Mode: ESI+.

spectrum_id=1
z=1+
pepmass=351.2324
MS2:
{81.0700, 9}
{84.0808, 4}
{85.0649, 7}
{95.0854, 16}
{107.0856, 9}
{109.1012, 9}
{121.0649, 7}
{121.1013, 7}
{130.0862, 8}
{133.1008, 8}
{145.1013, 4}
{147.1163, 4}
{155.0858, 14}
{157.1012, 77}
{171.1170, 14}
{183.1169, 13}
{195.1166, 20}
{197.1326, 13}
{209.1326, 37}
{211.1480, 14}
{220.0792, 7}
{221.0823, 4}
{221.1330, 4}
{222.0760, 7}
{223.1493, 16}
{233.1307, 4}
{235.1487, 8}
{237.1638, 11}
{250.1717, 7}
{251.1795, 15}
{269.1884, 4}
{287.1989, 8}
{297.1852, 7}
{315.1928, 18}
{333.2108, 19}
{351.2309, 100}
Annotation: Composition C24H31O2+; not identified further. (p = 0.96). Eluted at 3.9 min.
Assigned peaks: 81.0700: C6H9+; 85.0649: C5H9O+; 95.0854: C7H11+; 107.0856: C8H11+; 109.1012: C8H13+; 121.0649: C8H9O+; 121.1013: C9H13+; 133.1008: C10H13+; 145.1013: C11H13+; 147.1163: C11H15+; 155.0858: C12H11+; 157.1012: C12H13+; 171.1170: C13H15+; 183.1169: C14H15+; 195.1166: C15H15+; 197.1326: C15H17+; 209.1326: C16H17+; 211.1480: C16H19+; 221.1330: C17H17+; 223.1493: C17H19+; 235.1487: C18H19+; 237.1638: C18H21+; 251.1795: C19H23+; 297.1852: C20H25O2+ (loss of C4H6); 351.2309: C24H31O2+ (precursor)

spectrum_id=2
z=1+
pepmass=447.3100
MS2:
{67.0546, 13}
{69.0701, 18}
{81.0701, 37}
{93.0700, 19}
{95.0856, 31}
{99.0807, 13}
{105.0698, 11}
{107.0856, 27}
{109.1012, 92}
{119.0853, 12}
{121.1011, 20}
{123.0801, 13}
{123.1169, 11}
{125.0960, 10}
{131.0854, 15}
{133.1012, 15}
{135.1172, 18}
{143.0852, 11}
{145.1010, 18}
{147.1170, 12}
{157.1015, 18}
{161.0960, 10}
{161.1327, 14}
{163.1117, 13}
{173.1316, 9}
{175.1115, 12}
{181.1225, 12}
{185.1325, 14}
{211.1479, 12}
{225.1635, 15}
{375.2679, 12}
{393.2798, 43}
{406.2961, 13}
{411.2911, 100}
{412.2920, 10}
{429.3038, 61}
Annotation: Composition C27H43O5+; not identified further. Class: Steroids and steroid derivatives. (p = 1.00). Eluted at 3.9 min.
Assigned peaks: 67.0546: C5H7+; 69.0701: C5H9+; 81.0701: C6H9+; 93.0700: C7H9+; 95.0856: C7H11+; 99.0807: C6H11O+; 105.0698: C8H9+; 107.0856: C8H11+; 109.1012: C8H13+; 119.0853: C9H11+; 121.1011: C9H13+; 123.0801: C8H11O+; 123.1169: C9H15+; 125.0960: C8H13O+; 131.0854: C10H11+; 133.1012: C10H13+; 135.1172: C10H15+; 143.0852: C11H11+; 145.1010: C11H13+; 147.1170: C11H15+; 157.1015: C12H13+; 161.0960: C11H13O+; 161.1327: C12H17+; 163.1117: C11H15O+; 173.1316: C13H17+; 175.1115: C12H15O+; 181.1225: C11H17O2+; 185.1325: C14H17+; 211.1479: C16H19+; 225.1635: C17H21+; 375.2679: C27H35O+ (loss of H8O4); 393.2798: C27H37O2+ (loss of 3 H2O); 411.2911: C27H39O3+ (loss of 2 H2O)

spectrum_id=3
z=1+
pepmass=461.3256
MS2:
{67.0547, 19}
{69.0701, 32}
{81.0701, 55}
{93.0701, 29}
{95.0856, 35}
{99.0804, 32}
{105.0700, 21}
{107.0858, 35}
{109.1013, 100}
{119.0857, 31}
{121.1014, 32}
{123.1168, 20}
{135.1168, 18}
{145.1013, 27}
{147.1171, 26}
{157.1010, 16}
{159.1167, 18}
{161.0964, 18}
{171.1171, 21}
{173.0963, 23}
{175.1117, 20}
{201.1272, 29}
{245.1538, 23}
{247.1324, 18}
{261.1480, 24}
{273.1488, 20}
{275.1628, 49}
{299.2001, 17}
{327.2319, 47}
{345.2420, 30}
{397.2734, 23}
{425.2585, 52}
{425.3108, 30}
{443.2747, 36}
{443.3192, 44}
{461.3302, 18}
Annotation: Composition C28H45O5+; not identified further. (p = 0.98). Eluted at 3.9 min.
Assigned peaks: 67.0547: C5H7+; 69.0701: C5H9+; 81.0701: C6H9+; 93.0701: C7H9+; 95.0856: C7H11+; 99.0804: C6H11O+; 105.0700: C8H9+; 107.0858: C8H11+; 109.1013: C8H13+; 119.0857: C9H11+; 121.1014: C9H13+; 123.1168: C9H15+; 135.1168: C10H15+; 145.1013: C11H13+; 147.1171: C11H15+; 157.1010: C12H13+; 159.1167: C12H15+; 161.0964: C11H13O+; 171.1171: C13H15+; 173.0963: C12H13O+; 175.1117: C12H15O+; 201.1272: C14H17O+; 245.1538: C16H21O2+; 247.1324: C15H19O3+; 261.1480: C16H21O3+; 273.1488: C17H21O3+; 275.1628: C17H23O3+; 299.2001: C20H27O2+; 327.2319: C22H31O2+; 345.2420: C22H33O3+; 397.2734: C26H37O3+ (loss of C2H8O2); 461.3302: C28H45O5+ (precursor)

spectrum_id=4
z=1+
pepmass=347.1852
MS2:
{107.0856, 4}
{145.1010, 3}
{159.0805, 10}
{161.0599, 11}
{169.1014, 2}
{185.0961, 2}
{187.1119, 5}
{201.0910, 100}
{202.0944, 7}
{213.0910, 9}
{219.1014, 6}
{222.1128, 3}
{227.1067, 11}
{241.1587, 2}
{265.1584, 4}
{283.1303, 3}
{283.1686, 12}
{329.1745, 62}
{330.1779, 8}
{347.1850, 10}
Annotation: Composition C20H27O5+; not identified further. Class: Prenol lipids. (p = 1.00). Eluted at 4.0 min.
Assigned peaks: 159.0805: C11H11O+; 161.0599: C10H9O2+; 187.1119: C13H15O+; 201.0910: C13H13O2+; 213.0910: C14H13O2+; 219.1014: C13H15O3+; 227.1067: C15H15O2+; 283.1686: C19H23O2+ (loss of CH2O2 + H2O); 329.1745: C20H25O4+ (loss of H2O); 347.1850: C20H27O5+ (precursor)

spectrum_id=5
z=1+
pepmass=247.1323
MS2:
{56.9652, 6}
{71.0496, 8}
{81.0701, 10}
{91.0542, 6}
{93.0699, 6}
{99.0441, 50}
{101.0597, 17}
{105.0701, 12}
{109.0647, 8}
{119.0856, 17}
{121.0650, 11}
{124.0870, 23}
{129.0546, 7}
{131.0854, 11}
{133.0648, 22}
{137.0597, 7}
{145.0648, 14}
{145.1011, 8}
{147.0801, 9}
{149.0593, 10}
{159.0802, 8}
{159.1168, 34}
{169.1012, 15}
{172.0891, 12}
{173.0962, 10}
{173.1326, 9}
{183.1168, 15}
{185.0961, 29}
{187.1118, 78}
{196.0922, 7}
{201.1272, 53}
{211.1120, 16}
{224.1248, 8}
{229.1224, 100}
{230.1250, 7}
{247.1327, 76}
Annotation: Composition C15H19O3+; not identified further. (p = 1.00). Eluted at 4.0 min.
Assigned peaks: 71.0496: C4H7O+; 81.0701: C6H9+; 91.0542: C7H7+; 93.0699: C7H9+; 99.0441: C5H7O2+; 101.0597: C5H9O2+; 105.0701: C8H9+; 109.0647: C7H9O+; 119.0856: C9H11+; 121.0650: C8H9O+; 129.0546: C6H9O3+; 131.0854: C10H11+; 133.0648: C9H9O+; 137.0597: C8H9O2+; 145.0648: C10H9O+; 145.1011: C11H13+; 147.0801: C10H11O+; 149.0593: C9H9O2+ (loss of C6H10O); 159.0802: C11H11O+ (loss of C4H8O2); 159.1168: C12H15+ (loss of C3H4O3); 169.1012: C13H13+ (loss of C2H6O3); 172.0891: C12H12O+•; 173.0962: C12H13O+ (loss of C3H6O2); 173.1326: C13H17+ (loss of C2H2O3); 183.1168: C14H15+ (loss of CH2O2 + H2O); 185.0961: C13H13O+ (loss of C2H6O2); 187.1118: C13H15O+ (loss of C2H4O2); 201.1272: C14H17O+ (loss of CH2O2); 211.1120: C15H15O+ (loss of 2 H2O); 229.1224: C15H17O2+ (loss of H2O); 247.1327: C15H19O3+ (precursor)

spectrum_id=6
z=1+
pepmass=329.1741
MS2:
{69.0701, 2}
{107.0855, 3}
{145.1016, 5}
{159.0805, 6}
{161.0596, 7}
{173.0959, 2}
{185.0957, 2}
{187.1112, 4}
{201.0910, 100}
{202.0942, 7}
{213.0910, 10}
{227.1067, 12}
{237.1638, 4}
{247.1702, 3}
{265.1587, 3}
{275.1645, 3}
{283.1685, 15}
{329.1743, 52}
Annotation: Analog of 1,4a-dimethyl-9-oxo-7-propan-2-yl-3,4,10,10a-tetrahydro-2H-phenanthrene-1-carboxylic acid (CC(C)c1ccc2c(c1)C(=O)CC1C(C)(C(=O)O)CCCC21C); mass difference +13.9793, +O -H2. (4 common, 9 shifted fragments) So [M+H]+ of C20H24O4. Likely change: CH2 oxidized to a carbonyl. Treat the relationship as a lead only. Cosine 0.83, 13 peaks. May be an in-source fragment of scan 4. Eluted at 4.0 min.
Assigned peaks: 107.0855: C8H11+; 161.0596: C10H9O2+; 173.0959: C12H13O+; 187.1112: C13H15O+; 201.0910: C13H13O2+; 213.0910: C14H13O2+; 227.1067: C15H15O2+; 265.1587: C19H21O+ (loss of CH2O2 + H2O); 283.1685: C19H23O2+ (loss of CH2O2); 329.1743: C20H25O4+ (precursor)

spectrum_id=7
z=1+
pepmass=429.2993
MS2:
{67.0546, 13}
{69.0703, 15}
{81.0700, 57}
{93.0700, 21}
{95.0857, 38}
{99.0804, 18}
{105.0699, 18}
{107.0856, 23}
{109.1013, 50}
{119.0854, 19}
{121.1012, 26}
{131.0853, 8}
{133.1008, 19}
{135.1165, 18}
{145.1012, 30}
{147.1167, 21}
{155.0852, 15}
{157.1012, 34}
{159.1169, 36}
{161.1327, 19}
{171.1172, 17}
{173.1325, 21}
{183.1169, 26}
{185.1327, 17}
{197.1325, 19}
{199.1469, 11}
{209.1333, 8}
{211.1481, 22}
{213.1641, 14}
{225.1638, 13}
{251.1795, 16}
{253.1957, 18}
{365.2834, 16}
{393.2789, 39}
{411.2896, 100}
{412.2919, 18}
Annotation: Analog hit: Gitoxigenin | CC12CCC(O)CC1CCC1C2CCC2(C)C(C3=CC(=O)OC3)C(O)CC12O | [M+H-H2O]+ | delta +56.0626 | +C4H8. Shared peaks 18, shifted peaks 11. Ion formula C27H41O4+. The formula is firmer than the structure. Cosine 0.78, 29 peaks. Eluted at 4.0 min.
Assigned peaks: 67.0546: C5H7+; 81.0700: C6H9+; 93.0700: C7H9+; 95.0857: C7H11+; 105.0699: C8H9+; 107.0856: C8H11+; 109.1013: C8H13+; 119.0854: C9H11+; 121.1012: C9H13+; 131.0853: C10H11+; 133.1008: C10H13+; 135.1165: C10H15+; 145.1012: C11H13+; 147.1167: C11H15+; 155.0852: C12H11+; 157.1012: C12H13+; 159.1169: C12H15+; 161.1327: C12H17+; 171.1172: C13H15+; 173.1325: C13H17+; 183.1169: C14H15+; 185.1327: C14H17+; 197.1325: C15H17+; 209.1333: C16H17+; 211.1481: C16H19+; 213.1641: C16H21+; 225.1638: C17H21+; 251.1795: C19H23+; 253.1957: C19H25+; 365.2834: C26H37O+ (loss of CH2O2 + H2O); 393.2789: C27H37O2+ (loss of 2 H2O); 411.2896: C27H39O3+ (loss of H2O)

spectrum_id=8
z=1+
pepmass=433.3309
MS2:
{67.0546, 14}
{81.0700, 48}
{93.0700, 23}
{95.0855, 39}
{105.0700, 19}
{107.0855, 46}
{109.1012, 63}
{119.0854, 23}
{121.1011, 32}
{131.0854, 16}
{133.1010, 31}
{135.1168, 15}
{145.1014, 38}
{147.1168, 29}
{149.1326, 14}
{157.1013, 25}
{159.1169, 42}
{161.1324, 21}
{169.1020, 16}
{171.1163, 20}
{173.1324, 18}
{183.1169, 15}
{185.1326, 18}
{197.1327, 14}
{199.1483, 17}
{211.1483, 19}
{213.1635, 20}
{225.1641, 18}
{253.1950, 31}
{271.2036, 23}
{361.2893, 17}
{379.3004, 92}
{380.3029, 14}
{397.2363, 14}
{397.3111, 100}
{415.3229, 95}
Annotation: Composition C27H45O4+; not identified further. Class: Steroids and steroid derivatives. (p = 1.00). Eluted at 4.0 min.
Assigned peaks: 67.0546: C5H7+; 81.0700: C6H9+; 93.0700: C7H9+; 95.0855: C7H11+; 105.0700: C8H9+; 107.0855: C8H11+; 109.1012: C8H13+; 119.0854: C9H11+; 121.1011: C9H13+; 131.0854: C10H11+; 133.1010: C10H13+; 135.1168: C10H15+; 145.1014: C11H13+; 147.1168: C11H15+; 149.1326: C11H17+; 157.1013: C12H13+; 159.1169: C12H15+; 161.1324: C12H17+; 169.1020: C13H13+; 171.1163: C13H15+; 173.1324: C13H17+; 183.1169: C14H15+; 185.1326: C14H17+; 197.1327: C15H17+; 199.1483: C15H19+; 211.1483: C16H19+; 213.1635: C16H21+; 225.1641: C17H21+; 361.2893: C27H37+ (loss of H8O4); 379.3004: C27H39O+ (loss of 3 H2O); 397.3111: C27H41O2+ (loss of 2 H2O)

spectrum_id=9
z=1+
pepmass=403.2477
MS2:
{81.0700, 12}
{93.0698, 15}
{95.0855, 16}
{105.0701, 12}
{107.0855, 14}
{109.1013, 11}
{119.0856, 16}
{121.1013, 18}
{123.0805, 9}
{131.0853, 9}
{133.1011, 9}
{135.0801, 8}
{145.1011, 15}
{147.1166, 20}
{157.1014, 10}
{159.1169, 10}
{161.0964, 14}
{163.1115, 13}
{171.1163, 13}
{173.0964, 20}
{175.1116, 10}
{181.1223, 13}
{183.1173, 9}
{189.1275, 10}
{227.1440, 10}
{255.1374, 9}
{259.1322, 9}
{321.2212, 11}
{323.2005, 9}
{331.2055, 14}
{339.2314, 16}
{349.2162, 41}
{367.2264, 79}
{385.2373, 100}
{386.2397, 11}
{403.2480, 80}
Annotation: Composition C24H35O5+; not identified further. (p = 1.00). Eluted at 4.0 min.
Assigned peaks: 81.0700: C6H9+; 93.0698: C7H9+; 95.0855: C7H11+; 105.0701: C8H9+; 107.0855: C8H11+; 109.1013: C8H13+; 119.0856: C9H11+; 121.1013: C9H13+; 123.0805: C8H11O+; 131.0853: C10H11+; 133.1011: C10H13+; 135.0801: C9H11O+; 145.1011: C11H13+; 147.1166: C11H15+; 157.1014: C12H13+; 159.1169: C12H15+; 161.0964: C11H13O+; 163.1115: C11H15O+; 171.1163: C13H15+; 173.0964: C12H13O+; 175.1116: C12H15O+; 181.1223: C11H17O2+; 183.1173: C14H15+; 189.1275: C13H17O+; 227.1440: C16H19O+; 255.1374: C17H19O2+; 259.1322: C16H19O3+; 321.2212: C23H29O+ (loss of CH6O4); 323.2005: C22H27O2+ (loss of C2H8O3); 331.2055: C24H27O+ (loss of H8O4); 339.2314: C23H31O2+ (loss of CH2O2 + H2O); 349.2162: C24H29O2+ (loss of 3 H2O); 367.2264: C24H31O3+ (loss of 2 H2O); 385.2373: C24H33O4+ (loss of H2O); 403.2480: C24H35O5+ (precursor)

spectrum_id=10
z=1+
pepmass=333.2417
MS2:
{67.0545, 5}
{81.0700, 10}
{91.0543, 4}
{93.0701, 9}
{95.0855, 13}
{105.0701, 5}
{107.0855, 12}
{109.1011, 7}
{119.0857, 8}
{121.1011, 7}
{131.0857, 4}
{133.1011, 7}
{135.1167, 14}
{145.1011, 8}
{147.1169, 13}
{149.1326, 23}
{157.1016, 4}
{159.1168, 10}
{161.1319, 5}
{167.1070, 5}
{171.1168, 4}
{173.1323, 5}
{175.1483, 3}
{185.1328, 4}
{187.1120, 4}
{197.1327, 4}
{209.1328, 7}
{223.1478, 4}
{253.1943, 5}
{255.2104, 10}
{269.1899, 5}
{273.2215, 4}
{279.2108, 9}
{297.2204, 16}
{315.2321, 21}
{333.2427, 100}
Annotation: Composition C21H33O3+; not identified further. Class: Steroids and steroid derivatives. (p = 1.00). Eluted at 4.0 min.
Assigned peaks: 67.0545: C5H7+; 81.0700: C6H9+; 91.0543: C7H7+; 93.0701: C7H9+; 95.0855: C7H11+; 105.0701: C8H9+; 107.0855: C8H11+; 109.1011: C8H13+; 119.0857: C9H11+; 121.1011: C9H13+; 131.0857: C10H11+; 133.1011: C10H13+; 135.1167: C10H15+; 145.1011: C11H13+; 147.1169: C11H15+; 149.1326: C11H17+; 157.1016: C12H13+; 159.1168: C12H15+; 161.1319: C12H17+; 167.1070: C10H15O2+; 171.1168: C13H15+; 173.1323: C13H17+; 175.1483: C13H19+; 185.1328: C14H17+; 187.1120: C13H15O+; 253.1943: C19H25+ (loss of C2H8O3); 255.2104: C19H27+ (loss of C2H6O3); 269.1899: C19H25O+ (loss of C2H8O2); 273.2215: C19H29O+ (loss of C2H4O2); 279.2108: C21H27+ (loss of 3 H2O); 297.2204: C21H29O+ (loss of 2 H2O); 315.2321: C21H31O2+ (loss of H2O); 333.2427: C21H33O3+ (precursor)

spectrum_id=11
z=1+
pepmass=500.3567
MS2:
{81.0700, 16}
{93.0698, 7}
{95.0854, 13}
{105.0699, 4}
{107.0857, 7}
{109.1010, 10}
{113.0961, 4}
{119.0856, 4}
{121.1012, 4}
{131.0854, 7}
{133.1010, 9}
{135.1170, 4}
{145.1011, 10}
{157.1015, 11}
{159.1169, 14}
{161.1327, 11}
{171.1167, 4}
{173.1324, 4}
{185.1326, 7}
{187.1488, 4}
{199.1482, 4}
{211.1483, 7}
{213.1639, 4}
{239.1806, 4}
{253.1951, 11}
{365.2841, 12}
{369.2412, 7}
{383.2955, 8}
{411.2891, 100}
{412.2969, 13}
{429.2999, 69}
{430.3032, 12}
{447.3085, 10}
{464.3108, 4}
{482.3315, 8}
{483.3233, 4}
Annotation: C27H50NO7+; most likely C27H46O7 as [M+NH4]+. No structure assigned. Class: Steroids and steroid derivatives. (p = 0.95). Eluted at 4.0 min.
Assigned peaks: 81.0700: C6H9+; 93.0698: C7H9+; 95.0854: C7H11+; 105.0699: C8H9+; 107.0857: C8H11+; 109.1010: C8H13+; 113.0961: C7H13O+; 119.0856: C9H11+; 121.1012: C9H13+; 131.0854: C10H11+; 133.1010: C10H13+; 145.1011: C11H13+; 157.1015: C12H13+; 159.1169: C12H15+; 161.1327: C12H17+; 171.1167: C13H15+; 173.1324: C13H17+; 185.1326: C14H17+; 187.1488: C14H19+; 199.1482: C15H19+; 211.1483: C16H19+; 239.1806: C18H23+; 253.1951: C19H25+; 365.2841: C26H37O+; 369.2412: C24H33O3+; 383.2955: C26H39O2+; 411.2891: C27H39O3+ (loss of H11NO4); 412.2969: C27H40O3+•; 429.2999: C27H41O4+ (loss of H9NO3); 447.3085: C27H43O5+ (loss of 2 H2O + NH3)

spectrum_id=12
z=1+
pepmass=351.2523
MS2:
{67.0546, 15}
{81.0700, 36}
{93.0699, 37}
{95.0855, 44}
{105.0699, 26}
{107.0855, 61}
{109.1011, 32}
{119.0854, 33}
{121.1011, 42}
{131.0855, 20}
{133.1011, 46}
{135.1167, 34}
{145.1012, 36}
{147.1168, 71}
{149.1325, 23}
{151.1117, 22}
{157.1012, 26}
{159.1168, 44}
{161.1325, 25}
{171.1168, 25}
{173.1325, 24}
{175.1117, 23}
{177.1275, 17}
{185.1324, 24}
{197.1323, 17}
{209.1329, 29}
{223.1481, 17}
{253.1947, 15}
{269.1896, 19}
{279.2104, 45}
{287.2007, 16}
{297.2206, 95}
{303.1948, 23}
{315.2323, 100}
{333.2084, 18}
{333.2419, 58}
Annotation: Level 3: related to the [M+H-H2O]+ ion of aphidicolin, CC1(CO)C(O)CCC2(C)C1CCC1CC3CC12CCC3(O)CO, with +CH2O (+30.0106 Da). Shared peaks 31, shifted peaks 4. Ion formula C21H35O4+. Treat the relationship as a lead only. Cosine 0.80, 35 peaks. Eluted at 4.0 min.
Assigned peaks: 67.0546: C5H7+; 81.0700: C6H9+; 93.0699: C7H9+; 95.0855: C7H11+; 105.0699: C8H9+; 107.0855: C8H11+; 109.1011: C8H13+; 119.0854: C9H11+; 121.1011: C9H13+; 131.0855: C10H11+; 133.1011: C10H13+; 135.1167: C10H15+; 145.1012: C11H13+; 147.1168: C11H15+; 149.1325: C11H17+; 151.1117: C10H15O+; 157.1012: C12H13+; 159.1168: C12H15+; 161.1325: C12H17+; 171.1168: C13H15+; 173.1325: C13H17+; 175.1117: C12H15O+; 177.1275: C12H17O+; 185.1324: C14H17+; 269.1896: C19H25O+ (loss of C2H10O3); 297.2206: C21H29O+ (loss of 3 H2O); 315.2323: C21H31O2+ (loss of 2 H2O); 333.2419: C21H33O3+ (loss of H2O)

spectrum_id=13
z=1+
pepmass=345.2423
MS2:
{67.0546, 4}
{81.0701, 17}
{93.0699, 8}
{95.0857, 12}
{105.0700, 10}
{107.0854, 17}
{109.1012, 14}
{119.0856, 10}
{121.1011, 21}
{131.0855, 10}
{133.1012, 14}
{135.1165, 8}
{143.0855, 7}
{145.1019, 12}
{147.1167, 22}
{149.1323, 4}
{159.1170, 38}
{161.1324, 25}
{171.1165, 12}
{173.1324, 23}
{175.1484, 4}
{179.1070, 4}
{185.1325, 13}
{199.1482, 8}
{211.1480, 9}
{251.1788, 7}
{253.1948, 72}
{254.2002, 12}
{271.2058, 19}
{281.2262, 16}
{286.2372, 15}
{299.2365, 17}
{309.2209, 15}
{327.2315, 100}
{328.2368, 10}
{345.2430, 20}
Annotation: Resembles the [M+H-H2O]+ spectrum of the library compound (CC1(C(=O)O)CCCC2(C)C1CCC13CC(CCC21)C1(CO)OC31, m/z 317.2111); the precursor differs by +C2H4. 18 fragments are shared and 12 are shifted. Ion formula C22H33O3+. The formula is firmer than the structure. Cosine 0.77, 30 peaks. Eluted at 4.1 min.
Assigned peaks: 81.0701: C6H9+; 93.0699: C7H9+; 95.0857: C7H11+; 105.0700: C8H9+; 107.0854: C8H11+; 109.1012: C8H13+; 119.0856: C9H11+; 121.1011: C9H13+; 131.0855: C10H11+; 133.1012: C10H13+; 135.1165: C10H15+; 143.0855: C11H11+; 145.1019: C11H13+; 147.1167: C11H15+; 149.1323: C11H17+; 159.1170: C12H15+; 161.1324: C12H17+; 171.1165: C13H15+; 173.1324: C13H17+; 175.1484: C13H19+; 179.1070: C11H15O2+; 185.1325: C14H17+; 199.1482: C15H19+; 211.1480: C16H19+; 253.1948: C19H25+ (loss of C3H8O3); 271.2058: C19H27O+ (loss of C3H6O2); 281.2262: C21H29+ (loss of CH2O2 + H2O); 299.2365: C21H31O+ (loss of CH2O2); 309.2209: C22H29O+ (loss of 2 H2O); 327.2315: C22H31O2+ (loss of H2O); 345.2430: C22H33O3+ (precursor)

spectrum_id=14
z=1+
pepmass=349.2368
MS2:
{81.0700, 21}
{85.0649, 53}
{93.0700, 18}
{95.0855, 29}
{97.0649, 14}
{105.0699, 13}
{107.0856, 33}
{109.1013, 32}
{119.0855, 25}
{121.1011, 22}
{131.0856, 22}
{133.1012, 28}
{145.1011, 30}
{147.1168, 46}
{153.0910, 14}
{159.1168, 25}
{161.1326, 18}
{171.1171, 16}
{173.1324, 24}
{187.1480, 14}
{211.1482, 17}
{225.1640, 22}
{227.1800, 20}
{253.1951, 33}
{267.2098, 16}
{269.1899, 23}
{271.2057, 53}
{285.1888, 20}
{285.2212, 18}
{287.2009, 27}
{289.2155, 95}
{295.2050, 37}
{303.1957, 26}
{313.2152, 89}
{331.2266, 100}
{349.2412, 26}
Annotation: C21H33O4+; most likely C21H32O4 as [M+H]+. No structure assigned. Class: Steroids and steroid derivatives. (p = 0.93). Eluted at 4.1 min.
Possible structures for C21H32O4 [M+H]+ (probability): CC(=O)C1(O)CCC2C3CCC4CC(O)CCC4(C)C3C(=O)CC21C 35%; CC(=O)C1CCC2C3CCC4CC(O)C(O)CC4(C)C3C(=O)CC12C 9%; Alfadolone, CC12CC(=O)C3C(CCC4CC(O)CCC43C)C1CCC2C(=O)CO 8%; CC(=O)C1CCC2C3CCC4CC(=O)C(O)(O)CC4(C)C3CCC12C 4%; CC(=O)C1CCC2C3CCC4CC5(O)CCC4(C)C3(O5)C(O)CC12C 3%; none of these 41%
Assigned peaks: 81.0700: C6H9+; 85.0649: C5H9O+; 93.0700: C7H9+; 95.0855: C7H11+; 97.0649: C6H9O+; 105.0699: C8H9+; 107.0856: C8H11+; 109.1013: C8H13+; 119.0855: C9H11+; 121.1011: C9H13+; 131.0856: C10H11+; 133.1012: C10H13+; 145.1011: C11H13+; 147.1168: C11H15+; 153.0910: C9H13O2+; 159.1168: C12H15+; 161.1326: C12H17+; 171.1171: C13H15+; 173.1324: C13H17+; 187.1480: C14H19+; 227.1800: C17H23+; 253.1951: C19H25+ (loss of C2H8O4); 267.2098: C20H27+ (loss of CH6O4); 269.1899: C19H25O+ (loss of C2H8O3); 271.2057: C19H27O+ (loss of C2H6O3); 285.2212: C20H29O+ (loss of CH2O2 + H2O); 287.2009: C19H27O2+ (loss of C2H6O2); 289.2155: C19H29O2+ (loss of C2H4O2); 295.2050: C21H27O+ (loss of 3 H2O); 303.1957: C19H27O3+ (loss of C2H6O); 313.2152: C21H29O2+ (loss of 2 H2O); 331.2266: C21H31O3+ (loss of H2O); 349.2412: C21H33O4+ (precursor)

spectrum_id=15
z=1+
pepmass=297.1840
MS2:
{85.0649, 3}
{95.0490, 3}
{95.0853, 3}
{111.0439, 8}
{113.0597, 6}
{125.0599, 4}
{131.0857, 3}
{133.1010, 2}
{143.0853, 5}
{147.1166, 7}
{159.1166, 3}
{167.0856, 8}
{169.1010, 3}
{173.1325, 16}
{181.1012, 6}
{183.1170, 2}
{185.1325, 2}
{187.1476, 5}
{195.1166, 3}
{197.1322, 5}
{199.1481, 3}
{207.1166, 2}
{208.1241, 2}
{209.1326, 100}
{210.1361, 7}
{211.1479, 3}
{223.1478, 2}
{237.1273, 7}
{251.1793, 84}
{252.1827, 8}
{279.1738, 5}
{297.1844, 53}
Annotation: C20H25O2+; most likely C20H24O2 as [M+H]+. No structure assigned. (p = 0.95). Eluted at 4.1 min.
Possible structures for C20H24O2 [M+H]+ (probability): CC(C)c1ccc2c(c1)CCC1C3=C(CCC21C)C(=O)OC3 44%; none of these 56%
Assigned peaks: 111.0439: C6H7O2+; 113.0597: C6H9O2+; 143.0853: C11H11+; 147.1166: C11H15+; 167.0856: C13H11+; 173.1325: C13H17+; 181.1012: C14H13+; 187.1476: C14H19+; 197.1322: C15H17+; 209.1326: C16H17+ (loss of C4H8O2); 237.1273: C17H17O+ (loss of C3H8O); 251.1793: C19H23+ (loss of CH2O2); 279.1738: C20H23O+ (loss of H2O); 297.1844: C20H25O2+ (precursor)

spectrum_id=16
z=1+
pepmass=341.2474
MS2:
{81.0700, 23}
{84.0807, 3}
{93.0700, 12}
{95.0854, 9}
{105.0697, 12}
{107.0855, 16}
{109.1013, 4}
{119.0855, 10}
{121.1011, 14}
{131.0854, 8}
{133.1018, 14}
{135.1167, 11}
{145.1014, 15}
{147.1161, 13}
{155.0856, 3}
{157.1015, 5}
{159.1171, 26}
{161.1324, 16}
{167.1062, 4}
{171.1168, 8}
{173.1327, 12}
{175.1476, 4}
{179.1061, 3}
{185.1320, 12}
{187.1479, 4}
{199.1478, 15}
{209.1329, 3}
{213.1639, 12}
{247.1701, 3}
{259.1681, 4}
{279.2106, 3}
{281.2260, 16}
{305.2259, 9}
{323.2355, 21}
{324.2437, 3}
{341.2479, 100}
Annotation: Formula only (level 4): ion C23H33O2+; adduct uncertain. Eluted at 4.1 min.
Assigned peaks: 81.0700: C6H9+; 93.0700: C7H9+; 95.0854: C7H11+; 105.0697: C8H9+; 107.0855: C8H11+; 109.1013: C8H13+; 119.0855: C9H11+; 121.1011: C9H13+; 131.0854: C10H11+; 133.1018: C10H13+; 135.1167: C10H15+; 145.1014: C11H13+; 147.1161: C11H15+; 155.0856: C12H11+; 157.1015: C12H13+; 159.1171: C12H15+; 161.1324: C12H17+; 167.1062: C10H15O2+; 171.1168: C13H15+; 173.1327: C13H17+; 175.1476: C13H19+; 179.1061: C11H15O2+; 185.1320: C14H17+; 187.1479: C14H19+; 199.1478: C15H19+; 209.1329: C16H17+; 213.1639: C16H21+; 247.1701: C16H23O2+ (loss of C7H10); 259.1681: C17H23O2+ (loss of C6H10); 279.2106: C21H27+ (loss of C2H6O2); 281.2260: C21H29+ (loss of C2H4O2); 305.2259: C23H29+ (loss of 2 H2O); 323.2355: C23H31O+ (loss of H2O); 324.2437: C23H32O+•; 341.2479: C23H33O2+ (precursor)

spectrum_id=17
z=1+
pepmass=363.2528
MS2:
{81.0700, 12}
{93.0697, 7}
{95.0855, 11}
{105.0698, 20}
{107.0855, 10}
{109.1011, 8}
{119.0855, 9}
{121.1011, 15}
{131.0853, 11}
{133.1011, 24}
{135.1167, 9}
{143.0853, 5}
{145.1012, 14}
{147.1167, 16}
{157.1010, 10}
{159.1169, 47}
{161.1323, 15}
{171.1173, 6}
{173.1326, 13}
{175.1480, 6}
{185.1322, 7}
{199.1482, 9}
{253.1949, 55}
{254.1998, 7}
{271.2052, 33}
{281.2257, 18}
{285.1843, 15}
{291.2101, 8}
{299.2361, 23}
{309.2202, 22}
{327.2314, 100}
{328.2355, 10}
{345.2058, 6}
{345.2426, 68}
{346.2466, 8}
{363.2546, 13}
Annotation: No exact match. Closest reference: aphidicolin, CC1(CO)C(O)CCC2(C)C1CCC1CC3CC12CCC3(O)CO ([M+H-H2O]+ 321.2424), shifted by +42.0106 (+C2H2O). (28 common, 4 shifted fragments) Ion formula C22H35O4+. The link is tentative. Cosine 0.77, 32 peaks. Eluted at 4.2 min.
Assigned peaks: 81.0700: C6H9+; 93.0697: C7H9+; 95.0855: C7H11+; 105.0698: C8H9+; 107.0855: C8H11+; 109.1011: C8H13+; 119.0855: C9H11+; 121.1011: C9H13+; 131.0853: C10H11+; 133.1011: C10H13+; 135.1167: C10H15+; 143.0853: C11H11+; 145.1012: C11H13+; 147.1167: C11H15+; 157.1010: C12H13+; 159.1169: C12H15+; 161.1323: C12H17+; 171.1173: C13H15+; 173.1326: C13H17+; 175.1480: C13H19+; 185.1322: C14H17+; 199.1482: C15H19+; 299.2361: C21H31O+ (loss of CH2O2 + H2O); 309.2202: C22H29O+ (loss of 3 H2O); 327.2314: C22H31O2+ (loss of 2 H2O); 345.2426: C22H33O3+ (loss of H2O); 363.2546: C22H35O4+ (precursor)

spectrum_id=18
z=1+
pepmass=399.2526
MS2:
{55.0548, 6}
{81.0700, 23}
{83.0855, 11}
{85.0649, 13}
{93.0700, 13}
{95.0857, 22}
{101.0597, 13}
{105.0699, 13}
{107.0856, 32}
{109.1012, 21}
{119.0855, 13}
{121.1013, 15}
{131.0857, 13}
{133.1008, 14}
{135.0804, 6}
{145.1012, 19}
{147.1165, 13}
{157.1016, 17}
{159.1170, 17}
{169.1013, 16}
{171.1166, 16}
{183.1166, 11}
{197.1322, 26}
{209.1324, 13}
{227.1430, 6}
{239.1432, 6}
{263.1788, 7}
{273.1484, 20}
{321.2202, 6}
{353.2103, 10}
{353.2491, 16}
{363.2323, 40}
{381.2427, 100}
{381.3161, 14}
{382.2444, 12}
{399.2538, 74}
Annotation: Composition C25H35O4+; not identified further. (p = 0.99). Eluted at 4.2 min.
Assigned peaks: 55.0548: C4H7+; 81.0700: C6H9+; 83.0855: C6H11+; 85.0649: C5H9O+; 93.0700: C7H9+; 95.0857: C7H11+; 101.0597: C5H9O2+; 105.0699: C8H9+; 107.0856: C8H11+; 109.1012: C8H13+; 119.0855: C9H11+; 121.1013: C9H13+; 131.0857: C10H11+; 133.1008: C10H13+; 135.0804: C9H11O+; 145.1012: C11H13+; 147.1165: C11H15+; 157.1016: C12H13+; 159.1170: C12H15+; 169.1013: C13H13+; 171.1166: C13H15+; 183.1166: C14H15+; 197.1322: C15H17+; 209.1324: C16H17+; 227.1430: C16H19O+; 239.1432: C17H19O+; 263.1788: C20H23+; 273.1484: C17H21O3+; 321.2202: C23H29O+ (loss of C2H6O3); 353.2103: C23H29O3+ (loss of C2H6O); 353.2491: C24H33O2+ (loss of CH2O2); 363.2323: C25H31O2+ (loss of 2 H2O); 381.2427: C25H33O3+ (loss of H2O); 399.2538: C25H35O4+ (precursor)

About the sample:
Organism: Rattus norvegicus
Instrument: maXis
Study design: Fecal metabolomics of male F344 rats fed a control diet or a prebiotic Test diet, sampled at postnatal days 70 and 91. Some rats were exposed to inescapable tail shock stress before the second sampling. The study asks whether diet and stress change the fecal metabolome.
Material: feces
Method: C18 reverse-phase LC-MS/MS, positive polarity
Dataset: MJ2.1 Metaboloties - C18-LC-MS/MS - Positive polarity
